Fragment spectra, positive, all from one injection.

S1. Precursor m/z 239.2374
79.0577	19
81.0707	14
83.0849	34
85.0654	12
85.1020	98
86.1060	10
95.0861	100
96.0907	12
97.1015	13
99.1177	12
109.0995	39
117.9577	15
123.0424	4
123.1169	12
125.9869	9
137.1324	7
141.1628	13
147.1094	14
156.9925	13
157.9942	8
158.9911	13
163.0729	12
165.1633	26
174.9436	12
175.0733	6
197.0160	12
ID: Ion formula C16H31O+; adduct and structure open. Likely class: Fatty Acyls. Retention time: 9.9 min.
Assigned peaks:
81.0707 = C6H9+
83.0849 = C6H11+
85.0654 = C5H9O+
85.1020 = C6H13+
95.0861 = C7H11+
97.1015 = C7H13+
99.1177 = C7H15+
123.1169 = C9H15+
137.1324 = C10H17+
165.1633 = C12H21+ loss of C4H10O

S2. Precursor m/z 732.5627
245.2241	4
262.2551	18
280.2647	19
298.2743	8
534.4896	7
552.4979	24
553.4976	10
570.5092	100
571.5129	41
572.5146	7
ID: Likely formula C40H77NO10 ([M+H]+, ion C40H78NO10+). Likely class: Sphingolipids. Retention time: 11.0 min.
Assigned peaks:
280.2647 = C18H34NO+
298.2743 = C18H36NO2+
534.4896 = C34H64NO3+
552.4979 = C34H66NO4+
553.4976 = C38H65O2+
570.5092 = C34H68NO5+

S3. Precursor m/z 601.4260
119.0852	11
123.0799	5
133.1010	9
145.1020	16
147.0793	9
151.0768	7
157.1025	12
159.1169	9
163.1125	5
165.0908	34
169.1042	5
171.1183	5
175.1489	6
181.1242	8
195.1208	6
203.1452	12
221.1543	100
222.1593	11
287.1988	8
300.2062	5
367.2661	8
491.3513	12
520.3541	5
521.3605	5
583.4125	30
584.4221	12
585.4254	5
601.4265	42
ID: Ion formula C40H57O4+; adduct and structure open. Likely class: Prenol lipids. Retention time: 10.4 min.
Assigned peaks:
119.0852 = C9H11+
123.0799 = C8H11O+
133.1010 = C10H13+
145.1020 = C11H13+
159.1169 = C12H15+
163.1125 = C11H15O+
165.0908 = C10H13O2+
175.1489 = C13H19+
221.1543 = C14H21O2+
491.3513 = C33H47O3+
584.4221 = C40H56O3+•
601.4265 = precursor

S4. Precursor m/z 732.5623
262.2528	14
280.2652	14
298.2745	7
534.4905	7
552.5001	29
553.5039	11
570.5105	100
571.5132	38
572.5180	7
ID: Likely formula C40H77NO10 ([M+H]+, ion C40H78NO10+). Likely class: Sphingolipids. Retention time: 11.1 min.
Assigned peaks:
262.2528 = C18H32N+
298.2745 = C18H36NO2+
534.4905 = C34H64NO3+
552.5001 = C34H66NO4+
570.5105 = C34H68NO5+

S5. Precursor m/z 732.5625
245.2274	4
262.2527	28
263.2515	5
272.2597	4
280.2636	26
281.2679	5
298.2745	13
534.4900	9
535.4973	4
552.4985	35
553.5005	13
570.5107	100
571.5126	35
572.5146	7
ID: Likely formula C40H77NO10 ([M+H]+, ion C40H78NO10+). Likely class: Sphingolipids. Retention time: 11.0 min.
Assigned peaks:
245.2274 = C18H29+
262.2527 = C18H32N+
272.2597 = C16H34NO2+
280.2636 = C18H34NO+
298.2745 = C18H36NO2+
534.4900 = C34H64NO3+
552.4985 = C34H66NO4+
570.5107 = C34H68NO5+

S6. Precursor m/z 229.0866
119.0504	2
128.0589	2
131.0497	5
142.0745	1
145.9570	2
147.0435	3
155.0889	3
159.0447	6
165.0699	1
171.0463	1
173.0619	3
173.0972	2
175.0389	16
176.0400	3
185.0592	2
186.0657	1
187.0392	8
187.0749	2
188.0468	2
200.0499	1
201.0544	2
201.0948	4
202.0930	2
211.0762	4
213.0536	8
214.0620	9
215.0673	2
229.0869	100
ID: Likely formula C14H12O3 ([M+H]+, ion C14H13O3+). Retention time: 12.0 min.
Chance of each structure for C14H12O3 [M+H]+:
Seselin, CC1(C)C=Cc2c(ccc3ccc(=O)oc23)O1 (19%)
Xanthyletin, CC1(C)C=Cc2cc3ccc(=O)oc3cc2O1 (11%)
not listed (70%)
Assigned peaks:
131.0497 = C9H7O+ loss of C5H6O2
147.0435 = C9H7O2+ loss of C5H6O
159.0447 = C10H7O2+ loss of C4H6O
165.0699 = C13H9+ loss of CH2O2 + H2O
173.0972 = C12H13O+ loss of C2O2
175.0389 = C10H7O3+ loss of C4H6
185.0592 = C12H9O2+ loss of C2H4O
187.0392 = C11H7O3+ loss of C3H6
187.0749 = C12H11O2+ loss of C2H2O
188.0468 = C11H8O3+•
201.0544 = C12H9O3+ loss of C2H4
211.0762 = C14H11O2+ loss of H2O
214.0620 = C13H10O3+•
229.0869 = precursor

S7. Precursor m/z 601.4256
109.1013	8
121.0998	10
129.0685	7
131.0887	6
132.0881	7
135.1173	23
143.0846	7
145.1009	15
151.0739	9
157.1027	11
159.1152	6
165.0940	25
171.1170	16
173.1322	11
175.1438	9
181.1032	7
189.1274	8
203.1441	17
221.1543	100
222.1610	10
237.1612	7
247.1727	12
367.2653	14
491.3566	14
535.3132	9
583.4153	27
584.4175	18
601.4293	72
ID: Ion formula C40H57O4+; adduct and structure open. Likely class: Prenol lipids. Retention time: 10.6 min.
Assigned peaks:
109.1013 = C8H13+
135.1173 = C10H15+
145.1009 = C11H13+
171.1170 = C13H15+
173.1322 = C13H17+
189.1274 = C13H17O+
203.1441 = C14H19O+
221.1543 = C14H21O2+
222.1610 = C14H22O2+•
583.4153 = C40H55O3+ loss of H2O
601.4293 = precursor

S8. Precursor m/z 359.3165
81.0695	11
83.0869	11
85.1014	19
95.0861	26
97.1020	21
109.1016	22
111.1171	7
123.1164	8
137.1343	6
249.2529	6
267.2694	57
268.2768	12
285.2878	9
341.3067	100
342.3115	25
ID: Tentative: MG 18:0 (C21H42O4, [M+H]+). Class: monoacylglycerol. Retention time: 10.3 min.
Assigned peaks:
81.0695 = C6H9+
85.1014 = C6H13+
95.0861 = C7H11+
97.1020 = C7H13+
109.1016 = C8H13+
111.1171 = C8H15+
123.1164 = C9H15+
267.2694 = C18H35O+ loss of C3H8O3
341.3067 = C21H41O3+ loss of H2O

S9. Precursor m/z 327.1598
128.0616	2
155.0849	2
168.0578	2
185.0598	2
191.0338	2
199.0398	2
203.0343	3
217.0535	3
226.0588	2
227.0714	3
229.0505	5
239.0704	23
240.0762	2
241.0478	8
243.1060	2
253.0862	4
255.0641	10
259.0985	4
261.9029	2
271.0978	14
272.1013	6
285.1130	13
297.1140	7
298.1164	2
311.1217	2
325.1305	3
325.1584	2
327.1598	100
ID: Likely formula C20H22O4 ([M+H]+, ion C20H23O4+). Retention time: 11.3 min.
Chance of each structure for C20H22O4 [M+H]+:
Dentatin, C=CC(C)(C)c1c2c(c(OC)c3ccc(=O)oc13)C=CC(C)(C)O2 (29%)
C=CC(C)(C)c1c(OC)c2c(c3ccc(=O)oc13)OC(C)(C)C=C2 (17%)
not listed (54%)
Assigned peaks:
155.0849 = C12H11+
185.0598 = C12H9O2+
191.0338 = C10H7O4+
199.0398 = C12H7O3+
203.0343 = C11H7O4+
227.0714 = C14H11O3+
229.0505 = C13H9O4+ loss of C7H14
239.0704 = C15H11O3+ loss of C5H12O
253.0862 = C16H13O3+ loss of C4H10O
271.0978 = C16H15O4+ loss of C4H8
285.1130 = C17H17O4+ loss of C3H6
327.1598 = precursor

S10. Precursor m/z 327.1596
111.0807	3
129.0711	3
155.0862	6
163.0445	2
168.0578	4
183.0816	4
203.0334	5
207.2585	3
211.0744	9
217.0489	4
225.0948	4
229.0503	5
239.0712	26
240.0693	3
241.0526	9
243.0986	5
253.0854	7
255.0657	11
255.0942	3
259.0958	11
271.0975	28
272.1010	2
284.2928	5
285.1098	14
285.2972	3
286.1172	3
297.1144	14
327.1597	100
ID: Likely formula C20H22O4 ([M+H]+, ion C20H23O4+). Retention time: 10.2 min.
Chance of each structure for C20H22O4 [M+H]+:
Dentatin, C=CC(C)(C)c1c2c(c(OC)c3ccc(=O)oc13)C=CC(C)(C)O2 (29%)
C=CC(C)(C)c1c(OC)c2c(c3ccc(=O)oc13)OC(C)(C)C=C2 (17%)
not listed (54%)
Assigned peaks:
111.0807 = C7H11O+
155.0862 = C12H11+
168.0578 = C12H8O+•
183.0816 = C13H11O+
203.0334 = C11H7O4+
217.0489 = C12H9O4+
229.0503 = C13H9O4+ loss of C7H14
239.0712 = C15H11O3+ loss of C5H12O
253.0854 = C16H13O3+ loss of C4H10O
255.0657 = C15H11O4+ loss of C5H12
271.0975 = C16H15O4+ loss of C4H8
327.1597 = precursor

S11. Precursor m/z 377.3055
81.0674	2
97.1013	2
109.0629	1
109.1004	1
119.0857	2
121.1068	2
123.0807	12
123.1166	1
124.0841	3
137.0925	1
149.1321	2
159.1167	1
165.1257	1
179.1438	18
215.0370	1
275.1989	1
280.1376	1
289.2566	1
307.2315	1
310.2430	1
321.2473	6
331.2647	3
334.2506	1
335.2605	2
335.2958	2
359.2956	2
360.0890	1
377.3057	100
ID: Ion formula C24H41O3+; adduct and structure open. Retention time: 10.1 min.
Assigned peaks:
97.1013 = C7H13+
109.1004 = C8H13+
119.0857 = C9H11+
123.0807 = C8H11O+
123.1166 = C9H15+
149.1321 = C11H17+
159.1167 = C12H15+
179.1438 = C12H19O+
331.2647 = C22H35O2+ loss of C2H6O
335.2958 = C22H39O2+ loss of C2H2O
359.2956 = C24H39O2+ loss of H2O
377.3057 = precursor

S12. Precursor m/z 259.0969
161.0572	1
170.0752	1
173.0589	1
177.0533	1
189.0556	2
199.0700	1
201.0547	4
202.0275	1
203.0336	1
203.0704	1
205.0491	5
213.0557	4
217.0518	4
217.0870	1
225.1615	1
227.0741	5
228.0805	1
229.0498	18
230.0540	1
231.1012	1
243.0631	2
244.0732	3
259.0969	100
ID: Likely formula C15H14O4 ([M+H]+, ion C15H15O4+). Likely class: Coumarins and derivatives. Retention time: 10.0 min.
Chance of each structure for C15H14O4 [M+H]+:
Xanthoxyletin, COc1c2c(cc3oc(=O)ccc13)OC(C)(C)C=C2 (24%)
5-Methoxyseselin, COc1cc2c(c3oc(=O)ccc13)C=CC(C)(C)O2 (7%)
not listed (69%)
Assigned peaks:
189.0556 = C11H9O3+ loss of C4H6O
201.0547 = C12H9O3+ loss of C3H6O
203.0336 = C11H7O4+ loss of C4H8
203.0704 = C12H11O3+ loss of C3H4O
205.0491 = C11H9O4+ loss of C4H6
213.0557 = C13H9O3+ loss of C2H6O
217.0870 = C13H13O3+ loss of C2H2O
229.0498 = C13H9O4+ loss of C2H6
231.1012 = C14H15O3+ loss of CO
244.0732 = C14H12O4+•
259.0969 = precursor

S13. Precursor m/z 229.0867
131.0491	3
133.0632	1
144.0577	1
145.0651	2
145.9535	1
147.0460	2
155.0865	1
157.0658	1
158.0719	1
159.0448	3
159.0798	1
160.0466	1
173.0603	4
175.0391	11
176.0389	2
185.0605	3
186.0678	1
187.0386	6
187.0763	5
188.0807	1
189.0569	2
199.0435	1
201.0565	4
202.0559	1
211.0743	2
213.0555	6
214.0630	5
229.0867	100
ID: Likely formula C14H12O3 ([M+H]+, ion C14H13O3+). Retention time: 11.5 min.
Chance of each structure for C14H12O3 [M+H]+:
Seselin, CC1(C)C=Cc2c(ccc3ccc(=O)oc23)O1 (19%)
Xanthyletin, CC1(C)C=Cc2cc3ccc(=O)oc3cc2O1 (11%)
not listed (70%)
Assigned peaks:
131.0491 = C9H7O+ loss of C5H6O2
144.0577 = C10H8O+•
145.0651 = C10H9O+ loss of C4H4O2
155.0865 = C12H11+ loss of C2H2O3
157.0658 = C11H9O+ loss of C3H4O2
158.0719 = C11H10O+•
159.0448 = C10H7O2+ loss of C4H6O
159.0798 = C11H11O+ loss of C3H2O2
173.0603 = C11H9O2+ loss of C3H4O
175.0391 = C10H7O3+ loss of C4H6
185.0605 = C12H9O2+ loss of C2H4O
186.0678 = C12H10O2+•
187.0386 = C11H7O3+ loss of C3H6
187.0763 = C12H11O2+ loss of C2H2O
213.0555 = C13H9O3+ loss of CH4
214.0630 = C13H10O3+•
229.0867 = precursor

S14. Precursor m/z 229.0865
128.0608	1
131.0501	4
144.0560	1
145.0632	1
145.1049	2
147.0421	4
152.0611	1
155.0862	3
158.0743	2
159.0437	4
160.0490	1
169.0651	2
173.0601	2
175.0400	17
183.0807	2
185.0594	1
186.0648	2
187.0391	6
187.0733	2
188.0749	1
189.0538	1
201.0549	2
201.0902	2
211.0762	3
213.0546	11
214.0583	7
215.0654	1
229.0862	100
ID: Likely formula C14H12O3 ([M+H]+, ion C14H13O3+). Retention time: 10.4 min.
Chance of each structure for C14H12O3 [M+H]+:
Seselin, CC1(C)C=Cc2c(ccc3ccc(=O)oc23)O1 (19%)
Xanthyletin, CC1(C)C=Cc2cc3ccc(=O)oc3cc2O1 (11%)
not listed (70%)
Assigned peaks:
131.0501 = C9H7O+ loss of C5H6O2
155.0862 = C12H11+ loss of C2H2O3
159.0437 = C10H7O2+ loss of C4H6O
169.0651 = C12H9O+ loss of C2H4O2
173.0601 = C11H9O2+ loss of C3H4O
175.0400 = C10H7O3+ loss of C4H6
183.0807 = C13H11O+ loss of CH2O2
185.0594 = C12H9O2+ loss of C2H4O
187.0391 = C11H7O3+ loss of C3H6
201.0549 = C12H9O3+ loss of C2H4
211.0762 = C14H11O2+ loss of H2O
213.0546 = C13H9O3+ loss of CH4
229.0862 = precursor

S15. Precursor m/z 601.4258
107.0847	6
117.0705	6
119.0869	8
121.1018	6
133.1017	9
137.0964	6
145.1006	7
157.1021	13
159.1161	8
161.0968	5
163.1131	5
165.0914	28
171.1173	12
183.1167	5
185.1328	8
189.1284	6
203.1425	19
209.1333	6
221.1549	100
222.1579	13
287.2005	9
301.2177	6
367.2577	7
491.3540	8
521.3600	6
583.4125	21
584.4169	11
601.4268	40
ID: Ion formula C40H57O4+; adduct and structure open. Likely class: Prenol lipids. Retention time: 10.4 min.
Assigned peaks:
107.0847 = C8H11+
117.0705 = C9H9+
121.1018 = C9H13+
133.1017 = C10H13+
137.0964 = C9H13O+
145.1006 = C11H13+
157.1021 = C12H13+
159.1161 = C12H15+
161.0968 = C11H13O+
165.0914 = C10H13O2+
171.1173 = C13H15+
183.1167 = C14H15+
185.1328 = C14H17+
189.1284 = C13H17O+
203.1425 = C14H19O+
209.1333 = C16H17+
221.1549 = C14H21O2+
287.2005 = C19H27O2+
301.2177 = C20H29O2+
491.3540 = C33H47O3+
601.4268 = precursor

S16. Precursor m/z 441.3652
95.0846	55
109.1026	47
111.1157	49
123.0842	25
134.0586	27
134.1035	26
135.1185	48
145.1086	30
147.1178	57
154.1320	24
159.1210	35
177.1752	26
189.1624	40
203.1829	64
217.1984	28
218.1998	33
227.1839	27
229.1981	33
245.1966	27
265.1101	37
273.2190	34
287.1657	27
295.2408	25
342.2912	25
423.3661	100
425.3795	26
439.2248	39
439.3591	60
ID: Unknown. Retention time: 10.5 min.

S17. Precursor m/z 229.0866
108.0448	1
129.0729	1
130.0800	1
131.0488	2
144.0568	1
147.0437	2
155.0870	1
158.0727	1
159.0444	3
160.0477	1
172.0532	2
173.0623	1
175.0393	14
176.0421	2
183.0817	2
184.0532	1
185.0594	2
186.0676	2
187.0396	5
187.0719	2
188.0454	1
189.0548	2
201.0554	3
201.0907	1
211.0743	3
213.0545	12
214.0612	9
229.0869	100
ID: Likely formula C14H12O3 ([M+H]+, ion C14H13O3+). Retention time: 11.4 min.
Chance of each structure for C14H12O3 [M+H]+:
Seselin, CC1(C)C=Cc2c(ccc3ccc(=O)oc23)O1 (19%)
Xanthyletin, CC1(C)C=Cc2cc3ccc(=O)oc3cc2O1 (11%)
not listed (70%)
Assigned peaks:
131.0488 = C9H7O+ loss of C5H6O2
147.0437 = C9H7O2+ loss of C5H6O
159.0444 = C10H7O2+ loss of C4H6O
175.0393 = C10H7O3+ loss of C4H6
183.0817 = C13H11O+ loss of CH2O2
185.0594 = C12H9O2+ loss of C2H4O
186.0676 = C12H10O2+•
187.0396 = C11H7O3+ loss of C3H6
189.0548 = C11H9O3+ loss of C3H4
201.0554 = C12H9O3+ loss of C2H4
201.0907 = C13H13O2+ loss of CO
213.0545 = C13H9O3+ loss of CH4
229.0869 = precursor

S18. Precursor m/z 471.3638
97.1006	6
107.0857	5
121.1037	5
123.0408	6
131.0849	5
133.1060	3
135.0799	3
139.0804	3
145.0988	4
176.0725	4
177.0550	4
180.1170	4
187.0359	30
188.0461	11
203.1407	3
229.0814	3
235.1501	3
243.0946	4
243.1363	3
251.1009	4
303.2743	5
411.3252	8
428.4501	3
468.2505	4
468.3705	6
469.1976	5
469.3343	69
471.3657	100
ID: No confident match or formula. Retention time: 10.0 min.

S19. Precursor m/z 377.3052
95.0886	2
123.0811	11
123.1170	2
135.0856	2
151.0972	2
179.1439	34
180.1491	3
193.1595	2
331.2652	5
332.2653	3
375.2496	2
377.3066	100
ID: Ion formula C24H41O3+; adduct and structure open. Retention time: 10.1 min.
Assigned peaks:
123.0811 = C8H11O+
123.1170 = C9H15+
179.1439 = C12H19O+
193.1595 = C13H21O+
377.3066 = precursor

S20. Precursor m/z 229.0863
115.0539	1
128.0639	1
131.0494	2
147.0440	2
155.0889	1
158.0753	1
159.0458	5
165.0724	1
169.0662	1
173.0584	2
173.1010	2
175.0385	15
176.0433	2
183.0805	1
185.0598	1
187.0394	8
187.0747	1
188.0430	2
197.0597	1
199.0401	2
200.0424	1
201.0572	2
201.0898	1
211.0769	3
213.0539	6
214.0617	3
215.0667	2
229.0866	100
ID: Likely formula C14H12O3 ([M+H]+, ion C14H13O3+). Retention time: 10.3 min.
Chance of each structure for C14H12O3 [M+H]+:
Seselin, CC1(C)C=Cc2c(ccc3ccc(=O)oc23)O1 (19%)
Xanthyletin, CC1(C)C=Cc2cc3ccc(=O)oc3cc2O1 (11%)
not listed (70%)
Assigned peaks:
115.0539 = C9H7+
131.0494 = C9H7O+ loss of C5H6O2
147.0440 = C9H7O2+ loss of C5H6O
175.0385 = C10H7O3+ loss of C4H6
183.0805 = C13H11O+ loss of CH2O2
185.0598 = C12H9O2+ loss of C2H4O
187.0394 = C11H7O3+ loss of C3H6
187.0747 = C12H11O2+ loss of C2H2O
197.0597 = C13H9O2+ loss of CH4O
199.0401 = C12H7O3+ loss of C2H6
213.0539 = C13H9O3+ loss of CH4
214.0617 = C13H10O3+•
229.0866 = precursor

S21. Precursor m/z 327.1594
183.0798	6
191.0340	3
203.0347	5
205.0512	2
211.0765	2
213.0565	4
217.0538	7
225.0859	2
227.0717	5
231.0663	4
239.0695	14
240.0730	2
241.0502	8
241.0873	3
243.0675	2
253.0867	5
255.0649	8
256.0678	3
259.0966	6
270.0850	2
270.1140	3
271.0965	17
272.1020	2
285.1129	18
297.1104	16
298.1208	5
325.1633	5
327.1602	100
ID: Likely formula C20H22O4 ([M+H]+, ion C20H23O4+). Retention time: 10.7 min.
Chance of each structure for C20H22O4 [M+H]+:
Dentatin, C=CC(C)(C)c1c2c(c(OC)c3ccc(=O)oc13)C=CC(C)(C)O2 (29%)
C=CC(C)(C)c1c(OC)c2c(c3ccc(=O)oc13)OC(C)(C)C=C2 (17%)
not listed (54%)
Assigned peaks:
183.0798 = C13H11O+
191.0340 = C10H7O4+
203.0347 = C11H7O4+
211.0765 = C14H11O2+
231.0663 = C13H11O4+ loss of C7H12
241.0502 = C14H9O4+ loss of C6H14
253.0867 = C16H13O3+ loss of C4H10O
255.0649 = C15H11O4+ loss of C5H12
259.0966 = C15H15O4+ loss of C5H8
271.0965 = C16H15O4+ loss of C4H8
285.1129 = C17H17O4+ loss of C3H6
298.1208 = C18H18O4+•
327.1602 = precursor

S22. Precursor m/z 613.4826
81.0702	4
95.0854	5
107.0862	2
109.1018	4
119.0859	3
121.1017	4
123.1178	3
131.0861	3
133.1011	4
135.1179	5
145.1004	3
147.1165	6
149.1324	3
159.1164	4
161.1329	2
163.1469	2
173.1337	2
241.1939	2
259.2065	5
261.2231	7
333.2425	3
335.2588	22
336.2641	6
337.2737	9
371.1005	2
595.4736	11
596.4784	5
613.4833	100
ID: Likely formula C39H64O5 ([M+H]+, ion C39H65O5+). Likely class: Glycerolipids. Retention time: 11.0 min.
Assigned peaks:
81.0702 = C6H9+
95.0854 = C7H11+
107.0862 = C8H11+
109.1018 = C8H13+
119.0859 = C9H11+
121.1017 = C9H13+
123.1178 = C9H15+
131.0861 = C10H11+
133.1011 = C10H13+
135.1179 = C10H15+
145.1004 = C11H13+
147.1165 = C11H15+
149.1324 = C11H17+
159.1164 = C12H15+
161.1329 = C12H17+
259.2065 = C18H27O+
333.2425 = C21H33O3+
335.2588 = C21H35O3+
337.2737 = C21H37O3+
595.4736 = C39H63O4+ loss of H2O
613.4833 = precursor

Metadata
Organism: Citrus sinensis
MS platform: maXis 4G
Study design: Leaf tissue of sweet orange trees from orchards was profiled by untargeted metabolomics. Trees include huanglongbing (greening) affected trees and survivor trees with modest decline.
Preparation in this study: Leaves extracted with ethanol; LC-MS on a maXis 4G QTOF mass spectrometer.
Method: maXis 4G LC-MS
Material: leaf
Extract: ethanol
Data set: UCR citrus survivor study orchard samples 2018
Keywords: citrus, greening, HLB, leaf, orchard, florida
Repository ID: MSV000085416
